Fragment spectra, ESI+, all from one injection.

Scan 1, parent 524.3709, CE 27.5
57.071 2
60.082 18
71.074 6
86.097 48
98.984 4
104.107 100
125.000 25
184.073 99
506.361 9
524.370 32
Level 3: LPC 18:0 | C26H54NO7P | [M+H]+.
Peaks: 60.082 C3H10N+ | 86.097 C5H12N+ | 104.107 C5H14NO+ | 125.000 C2H6O4P+ | 184.073 C5H15NO4P+ | 506.361 C26H53NO6P+ (H2O lost) | 524.370 C26H55NO7P+ (precursor)

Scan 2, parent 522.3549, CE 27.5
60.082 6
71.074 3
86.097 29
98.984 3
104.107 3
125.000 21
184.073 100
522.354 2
[M+H]+ of LPC 18:1, C26H52NO7P (rule-based lipid annotation). Double-bond position and branching are not determined.
Peaks: 60.082 C3H10N+ | 86.097 C5H12N+ | 125.000 C2H6O4P+ | 184.073 C5H15NO4P+ | 522.354 C26H53NO7P+ (precursor)

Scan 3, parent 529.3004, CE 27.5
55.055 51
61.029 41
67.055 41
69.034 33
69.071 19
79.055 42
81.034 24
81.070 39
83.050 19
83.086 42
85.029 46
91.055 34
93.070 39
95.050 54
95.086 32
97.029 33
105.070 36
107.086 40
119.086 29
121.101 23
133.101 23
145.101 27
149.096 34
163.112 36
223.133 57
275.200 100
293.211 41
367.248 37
Composition C27H45O10+; not identified further.
Peaks: 55.055 C4H7+ | 61.029 C2H5O2+ | 67.055 C5H7+ | 69.034 C4H5O+ | 69.071 C5H9+ | 79.055 C6H7+ | 81.034 C5H5O+ | 81.070 C6H9+ | 83.050 C5H7O+ | 83.086 C6H11+ | 85.029 C4H5O2+ | 91.055 C7H7+ | 93.070 C7H9+ | 95.050 C6H7O+ | 95.086 C7H11+ | 97.029 C5H5O2+ | 105.070 C8H9+ | 107.086 C8H11+ | 119.086 C9H11+ | 121.101 C9H13+ | 133.101 C10H13+ | 145.101 C11H13+ | 149.096 C10H13O+ | 163.112 C11H15O+ | 223.133 C13H19O3+ | 275.200 C18H27O2+ | 293.211 C18H29O3+ | 367.248 C21H35O5+

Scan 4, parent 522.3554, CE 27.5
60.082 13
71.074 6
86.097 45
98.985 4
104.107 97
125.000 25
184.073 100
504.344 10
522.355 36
lysophosphatidylcholine; LPC 18:1; C26H52NO7P; [M+H]+. Double-bond position and branching are not determined.
Peaks: 60.082 C3H10N+ | 86.097 C5H12N+ | 104.107 C5H14NO+ | 125.000 C2H6O4P+ | 184.073 C5H15NO4P+ | 504.344 C26H51NO6P+ (H2O lost) | 522.355 C26H53NO7P+ (precursor)

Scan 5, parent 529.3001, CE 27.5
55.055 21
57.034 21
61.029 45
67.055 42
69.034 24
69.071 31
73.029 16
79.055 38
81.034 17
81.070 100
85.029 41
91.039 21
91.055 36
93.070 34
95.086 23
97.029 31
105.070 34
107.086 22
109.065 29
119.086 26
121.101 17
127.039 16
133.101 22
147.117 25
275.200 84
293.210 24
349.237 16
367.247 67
Composition C27H45O10+; not identified further.
Possible structures for C27H44O10 [M+H]+ (probability): CCC=CCC1C(=O)C=CC1CCCCCCCC(=O)OCC(O)COC1OC(CO)C(O)C(O)C1O (11%) | not listed (89%)
Peaks: 55.055 C4H7+ | 57.034 C3H5O+ | 61.029 C2H5O2+ | 67.055 C5H7+ | 69.034 C4H5O+ | 69.071 C5H9+ | 73.029 C3H5O2+ | 79.055 C6H7+ | 81.034 C5H5O+ | 81.070 C6H9+ | 85.029 C4H5O2+ | 91.039 C3H7O3+ | 91.055 C7H7+ | 93.070 C7H9+ | 95.086 C7H11+ | 97.029 C5H5O2+ | 105.070 C8H9+ | 107.086 C8H11+ | 109.065 C7H9O+ | 119.086 C9H11+ | 121.101 C9H13+ | 127.039 C6H7O3+ | 133.101 C10H13+ | 147.117 C11H15+ | 275.200 C18H27O2+ | 349.237 C21H33O4+ | 367.247 C21H35O5+

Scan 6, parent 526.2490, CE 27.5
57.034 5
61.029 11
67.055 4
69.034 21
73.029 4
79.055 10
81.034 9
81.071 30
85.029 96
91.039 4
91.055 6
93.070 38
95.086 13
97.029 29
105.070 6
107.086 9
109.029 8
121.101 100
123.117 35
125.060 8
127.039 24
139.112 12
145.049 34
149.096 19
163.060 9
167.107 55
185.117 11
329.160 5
Ion C22H40NO13+, likely [M+NH4]+ of C22H36O13; structure open.
Peaks: 57.034 C3H5O+ | 61.029 C2H5O2+ | 67.055 C5H7+ | 69.034 C4H5O+ | 73.029 C3H5O2+ | 79.055 C6H7+ | 81.034 C5H5O+ | 81.071 C6H9+ | 85.029 C4H5O2+ | 91.039 C3H7O3+ | 91.055 C7H7+ | 93.070 C7H9+ | 95.086 C7H11+ | 97.029 C5H5O2+ | 105.070 C8H9+ | 107.086 C8H11+ | 109.029 C6H5O2+ | 121.101 C9H13+ | 123.117 C9H15+ | 125.060 C7H9O2+ | 127.039 C6H7O3+ | 139.112 C9H15O+ | 145.049 C6H9O4+ | 149.096 C10H13O+ | 163.060 C6H11O5+ | 167.107 C10H15O2+ | 185.117 C10H17O3+ | 329.160 C16H25O7+

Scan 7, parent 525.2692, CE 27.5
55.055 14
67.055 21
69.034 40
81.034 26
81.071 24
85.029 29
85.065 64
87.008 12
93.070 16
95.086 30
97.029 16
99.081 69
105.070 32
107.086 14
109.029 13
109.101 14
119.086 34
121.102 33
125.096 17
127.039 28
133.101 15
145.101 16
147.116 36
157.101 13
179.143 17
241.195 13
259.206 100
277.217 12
Composition C27H41O10+; not identified further.
Peaks: 55.055 C4H7+ | 67.055 C5H7+ | 69.034 C4H5O+ | 81.034 C5H5O+ | 81.071 C6H9+ | 85.029 C4H5O2+ | 85.065 C5H9O+ | 87.008 C3H3O3+ | 93.070 C7H9+ | 95.086 C7H11+ | 97.029 C5H5O2+ | 99.081 C6H11O+ | 105.070 C8H9+ | 107.086 C8H11+ | 109.029 C6H5O2+ | 109.101 C8H13+ | 119.086 C9H11+ | 121.102 C9H13+ | 125.096 C8H13O+ | 127.039 C6H7O3+ | 133.101 C10H13+ | 145.101 C11H13+ | 147.116 C11H15+ | 157.101 C12H13+ | 179.143 C12H19O+ | 241.195 C18H25+ | 259.206 C18H27O+ | 277.217 C18H29O2+

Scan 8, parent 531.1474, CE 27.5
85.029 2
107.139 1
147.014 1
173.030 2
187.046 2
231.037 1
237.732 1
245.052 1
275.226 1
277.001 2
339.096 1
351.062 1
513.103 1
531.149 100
Not annotated.

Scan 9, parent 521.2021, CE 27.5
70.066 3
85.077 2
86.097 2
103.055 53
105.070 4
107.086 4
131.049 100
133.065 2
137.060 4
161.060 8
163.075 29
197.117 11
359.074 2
Composition C26H33O11+; not identified further.
Peaks: 103.055 C8H7+ | 107.086 C8H11+ | 131.049 C9H7O+ | 137.060 C8H9O2+ | 161.060 C10H9O2+ | 163.075 C10H11O2+ | 197.117 C11H17O3+

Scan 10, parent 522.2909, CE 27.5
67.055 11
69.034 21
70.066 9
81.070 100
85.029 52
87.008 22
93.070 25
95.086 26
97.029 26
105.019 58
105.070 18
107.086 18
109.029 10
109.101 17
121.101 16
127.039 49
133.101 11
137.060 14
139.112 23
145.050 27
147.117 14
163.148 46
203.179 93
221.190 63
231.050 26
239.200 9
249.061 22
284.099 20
Ion C24H44NO11+, likely [M+NH4]+ of C24H40O11; structure open. Likely class: Prenol lipids.
Peaks: 67.055 C5H7+ | 69.034 C4H5O+ | 81.070 C6H9+ | 85.029 C4H5O2+ | 87.008 C3H3O3+ | 93.070 C7H9+ | 95.086 C7H11+ | 97.029 C5H5O2+ | 105.019 C3H5O4+ | 105.070 C8H9+ | 107.086 C8H11+ | 109.029 C6H5O2+ | 109.101 C8H13+ | 121.101 C9H13+ | 127.039 C6H7O3+ | 133.101 C10H13+ | 137.060 C8H9O2+ | 139.112 C9H15O+ | 145.050 C6H9O4+ | 147.117 C11H15+ | 163.148 C12H19+ | 203.179 C15H23+ | 221.190 C15H25O+ | 231.050 C9H11O7+ | 239.200 C15H27O2+ | 249.061 C9H13O8+ | 284.099 C9H18NO9+

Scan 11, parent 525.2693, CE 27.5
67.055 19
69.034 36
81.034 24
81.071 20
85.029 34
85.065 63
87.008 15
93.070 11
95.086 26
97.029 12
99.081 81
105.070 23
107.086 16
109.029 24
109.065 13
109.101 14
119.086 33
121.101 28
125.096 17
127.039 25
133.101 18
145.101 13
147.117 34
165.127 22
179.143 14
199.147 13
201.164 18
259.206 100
Composition C27H41O10+; not identified further.
Peaks: 67.055 C5H7+ | 69.034 C4H5O+ | 81.034 C5H5O+ | 81.071 C6H9+ | 85.029 C4H5O2+ | 85.065 C5H9O+ | 87.008 C3H3O3+ | 93.070 C7H9+ | 95.086 C7H11+ | 97.029 C5H5O2+ | 99.081 C6H11O+ | 105.070 C8H9+ | 107.086 C8H11+ | 109.029 C6H5O2+ | 109.065 C7H9O+ | 109.101 C8H13+ | 119.086 C9H11+ | 121.101 C9H13+ | 125.096 C8H13O+ | 127.039 C6H7O3+ | 133.101 C10H13+ | 145.101 C11H13+ | 147.117 C11H15+ | 165.127 C11H17O+ | 179.143 C12H19O+ | 201.164 C15H21+ | 259.206 C18H27O+

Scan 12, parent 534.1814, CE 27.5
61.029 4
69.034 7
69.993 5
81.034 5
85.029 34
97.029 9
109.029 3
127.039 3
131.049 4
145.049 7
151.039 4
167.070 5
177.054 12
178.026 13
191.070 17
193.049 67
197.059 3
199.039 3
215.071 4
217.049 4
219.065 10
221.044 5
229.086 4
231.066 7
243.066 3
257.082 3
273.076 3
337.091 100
Ion C22H32NO14+, likely [M+NH4]+ of C22H28O14; structure open.
Peaks: 69.034 C4H5O+ | 81.034 C5H5O+ | 85.029 C4H5O2+ | 97.029 C5H5O2+ | 131.049 C9H7O+ | 145.049 C6H9O4+ | 151.039 C8H7O3+ | 167.070 C9H11O3+ | 177.054 C10H9O3+ | 178.026 C9H6O4+• | 191.070 C11H11O3+ | 193.049 C10H9O4+ | 217.049 C12H9O4+ | 219.065 C12H11O4+ | 221.044 C11H9O5+ | 231.066 C13H11O4+ | 337.091 C16H17O8+

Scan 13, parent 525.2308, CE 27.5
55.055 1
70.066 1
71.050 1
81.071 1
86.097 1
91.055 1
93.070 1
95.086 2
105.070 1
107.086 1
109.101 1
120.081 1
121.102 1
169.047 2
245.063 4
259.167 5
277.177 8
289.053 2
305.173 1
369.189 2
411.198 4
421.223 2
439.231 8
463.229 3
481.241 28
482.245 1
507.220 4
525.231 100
Ion C24H38NaO11+, likely [M+Na]+ of C24H38O11; structure open.
Peaks: 81.071 C6H9+ | 93.070 C7H9+ | 95.086 C7H11+ | 107.086 C8H11+ | 169.047 C6H10NaO4+ | 245.063 C8H14NaO7+ | 259.167 C15H24NaO2+ | 277.177 C15H26NaO3+ | 289.053 C9H14NaO9+ | 369.189 C17H30NaO7+ | 421.223 C23H33O7+ | 439.231 C21H36NaO8+ (C3H2O3 lost) | 481.241 C23H38NaO9+ (CO2 lost) | 507.220 C24H36NaO10+ (H2O lost) | 525.231 C24H38NaO11+ (precursor)

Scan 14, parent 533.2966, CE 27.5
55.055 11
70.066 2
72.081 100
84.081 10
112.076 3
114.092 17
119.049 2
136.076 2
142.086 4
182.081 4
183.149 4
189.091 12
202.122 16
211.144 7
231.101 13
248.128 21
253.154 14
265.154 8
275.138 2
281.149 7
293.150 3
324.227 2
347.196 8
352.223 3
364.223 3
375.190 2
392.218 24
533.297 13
Ion C27H41N4O7+, likely [M+H]+ of C27H40N4O7; structure open. Likely class: Carboxylic acids and derivatives.
Peaks: 55.055 C4H7+ | 72.081 C4H10N+ | 84.081 C5H10N+ | 114.092 C6H12NO+ | 142.086 C7H12NO2+ | 189.091 C12H13O2+ | 202.122 C13H16NO+ | 211.144 C11H19N2O2+ | 231.101 C14H15O3+ | 248.128 C14H18NO3+ | 253.154 C13H21N2O3+ | 265.154 C14H21N2O3+ | 281.149 C14H21N2O4+ | 347.196 C19H27N2O4+ | 392.218 C20H30N3O5+ | 533.297 C27H41N4O7+ (precursor)

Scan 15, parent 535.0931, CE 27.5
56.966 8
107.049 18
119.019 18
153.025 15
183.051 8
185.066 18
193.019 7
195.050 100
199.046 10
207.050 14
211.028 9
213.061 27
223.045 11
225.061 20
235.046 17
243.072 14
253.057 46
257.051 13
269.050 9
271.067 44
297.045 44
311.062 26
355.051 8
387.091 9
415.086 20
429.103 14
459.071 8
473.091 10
No annotation.

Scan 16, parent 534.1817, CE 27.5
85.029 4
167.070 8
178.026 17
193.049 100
Ion C22H32NO14+, likely [M+NH4]+ of C22H28O14; structure open.
Peaks: 167.070 C9H11O3+ | 178.026 C9H6O4+• | 193.049 C10H9O4+

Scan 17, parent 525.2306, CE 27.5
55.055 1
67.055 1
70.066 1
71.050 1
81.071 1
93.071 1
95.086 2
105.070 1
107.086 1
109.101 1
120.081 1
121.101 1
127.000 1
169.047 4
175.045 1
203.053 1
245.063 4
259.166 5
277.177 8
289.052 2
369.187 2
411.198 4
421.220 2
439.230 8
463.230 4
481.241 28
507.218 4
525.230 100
Ion C24H38NaO11+, likely [M+Na]+ of C24H38O11; structure open.
Peaks: 71.050 C4H7O+ | 81.071 C6H9+ | 95.086 C7H11+ | 107.086 C8H11+ | 169.047 C6H10NaO4+ | 245.063 C8H14NaO7+ | 259.166 C15H24NaO2+ | 277.177 C15H26NaO3+ | 421.220 C21H34NaO7+ | 439.230 C21H36NaO8+ (C3H2O3 lost) | 463.230 C23H36NaO8+ (CH2O3 lost) | 481.241 C23H38NaO9+ (CO2 lost) | 525.230 C24H38NaO11+ (precursor)

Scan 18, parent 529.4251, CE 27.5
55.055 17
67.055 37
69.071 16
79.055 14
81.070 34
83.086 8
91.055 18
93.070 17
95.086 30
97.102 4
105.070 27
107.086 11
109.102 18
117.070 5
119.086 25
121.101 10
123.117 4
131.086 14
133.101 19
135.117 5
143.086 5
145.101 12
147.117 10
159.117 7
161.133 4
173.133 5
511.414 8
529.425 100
Composition C34H57O4+; not identified further.
Peaks: 55.055 C4H7+ | 67.055 C5H7+ | 69.071 C5H9+ | 79.055 C6H7+ | 81.070 C6H9+ | 83.086 C6H11+ | 91.055 C7H7+ | 93.070 C7H9+ | 95.086 C7H11+ | 97.102 C7H13+ | 105.070 C8H9+ | 107.086 C8H11+ | 109.102 C8H13+ | 117.070 C9H9+ | 119.086 C9H11+ | 121.101 C9H13+ | 123.117 C9H15+ | 131.086 C10H11+ | 133.101 C10H13+ | 135.117 C10H15+ | 143.086 C11H11+ | 145.101 C11H13+ | 147.117 C11H15+ | 159.117 C12H15+ | 161.133 C12H17+ | 173.133 C13H17+ | 511.414 C34H55O3+ (H2O lost) | 529.425 C34H57O4+ (precursor)

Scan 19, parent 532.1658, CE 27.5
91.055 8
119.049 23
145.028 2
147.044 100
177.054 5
Ion C22H30NO14+, likely [M+NH4]+ of C22H26O14; structure open.
Peaks: 91.055 C7H7+ | 119.049 C8H7O+ | 147.044 C9H7O2+ | 177.054 C10H9O3+

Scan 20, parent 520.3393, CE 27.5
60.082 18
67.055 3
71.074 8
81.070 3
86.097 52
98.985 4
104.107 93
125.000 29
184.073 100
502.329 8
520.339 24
[M+H]+ of LPC 18:2, C26H50NO7P (rule-based lipid annotation). Double-bond position and branching are not determined.
Peaks: 60.082 C3H10N+ | 86.097 C5H12N+ | 98.985 H4O4P+ | 104.107 C5H14NO+ | 125.000 C2H6O4P+ | 184.073 C5H15NO4P+ | 502.329 C26H49NO6P+ (H2O lost) | 520.339 C26H51NO7P+ (precursor)

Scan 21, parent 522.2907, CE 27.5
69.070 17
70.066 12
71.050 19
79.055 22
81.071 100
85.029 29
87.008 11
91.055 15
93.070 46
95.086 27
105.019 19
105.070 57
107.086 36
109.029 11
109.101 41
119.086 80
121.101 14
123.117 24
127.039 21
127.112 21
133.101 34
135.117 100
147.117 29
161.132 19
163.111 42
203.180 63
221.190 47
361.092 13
Ion C24H44NO11+, likely [M+NH4]+ of C24H40O11; structure open.
Peaks: 69.070 C5H9+ | 71.050 C4H7O+ | 79.055 C6H7+ | 81.071 C6H9+ | 85.029 C4H5O2+ | 87.008 C3H3O3+ | 91.055 C7H7+ | 93.070 C7H9+ | 95.086 C7H11+ | 105.019 C3H5O4+ | 105.070 C8H9+ | 107.086 C8H11+ | 109.029 C6H5O2+ | 109.101 C8H13+ | 119.086 C9H11+ | 121.101 C9H13+ | 123.117 C9H15+ | 127.039 C6H7O3+ | 127.112 C8H15O+ | 133.101 C10H13+ | 135.117 C10H15+ | 147.117 C11H15+ | 161.132 C12H17+ | 163.111 C11H15O+ | 203.180 C15H23+ | 221.190 C15H25O+

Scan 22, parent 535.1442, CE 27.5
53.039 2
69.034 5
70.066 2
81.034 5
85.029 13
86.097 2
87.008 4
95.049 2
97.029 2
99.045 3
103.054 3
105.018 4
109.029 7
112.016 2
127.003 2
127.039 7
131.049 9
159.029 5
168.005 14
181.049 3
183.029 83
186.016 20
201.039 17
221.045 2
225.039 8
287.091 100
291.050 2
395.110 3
Composition C25H27O13+; not identified further. Likely class: Flavonoids.
Peaks: 69.034 C4H5O+ | 81.034 C5H5O+ | 85.029 C4H5O2+ | 109.029 C6H5O2+ | 127.039 C6H7O3+ | 131.049 C9H7O+ | 159.029 C6H7O5+ | 168.005 C7H4O5+• | 183.029 C8H7O5+ | 186.016 C7H6O6+• | 201.039 C8H9O6+ | 225.039 C10H9O6+ | 287.091 C16H15O5+

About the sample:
Source given for the study: Opuntia dillenii
Acquired on: Q Exactive
Study: Reference metabolome of Opuntia dillenii, several tissues, redundant spectra removed
